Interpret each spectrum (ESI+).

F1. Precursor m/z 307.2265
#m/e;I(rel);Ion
71.0858;68;C5H11+
81.0700;42;C6H9+
83.0856;58;C6H11+
93.0698;48;C7H9+
99.0804;58;C6H11O+
107.0490;64;C7H7O+
163.1116;94;C11H15O+
177.1272;58;C12H17O+
275.2003;100;
307.2268;53;precursor
Interpretation: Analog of FA 18:3;O; mass difference +12.0000, +C. Formula C19H30O3, [M+H]+. The scaffold is a hypothesis. Retention 6.1 min.

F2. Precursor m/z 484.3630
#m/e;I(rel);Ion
67.0545;17;C5H7+
79.0544;33;C6H7+
81.0699;19;C6H9+
93.0699;46;C7H9+
95.0857;21;C7H11+
103.0387;13;C4H7O3+
121.1012;35;
236.1493;87;C10H22NO5+
335.2216;100;
466.3525;18;C27H48NO5+ (loss of H2O)
Interpretation: Lipid: LDGTS 17:2 (C27H49NO6, [M+H]+). Retention 6.1 min.

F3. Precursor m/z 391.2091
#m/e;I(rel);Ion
67.0545;63;C5H7+
69.0702;62;C5H9+
81.0700;91;C6H9+
93.0699;37;C7H9+
95.0855;83;C7H11+
107.0855;33;C8H11+
109.1011;45;C8H13+
121.1010;27;
203.1040;30;C11H16NaO2+
211.0939;100;C9H16NaO4+
Interpretation: C20H32NaO6+; most likely C20H32O6 as [M+Na]+. No structure assigned. Retention 6.3 min.

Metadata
Source given for the study: environmental samples
Instrument: Q Exactive
Method: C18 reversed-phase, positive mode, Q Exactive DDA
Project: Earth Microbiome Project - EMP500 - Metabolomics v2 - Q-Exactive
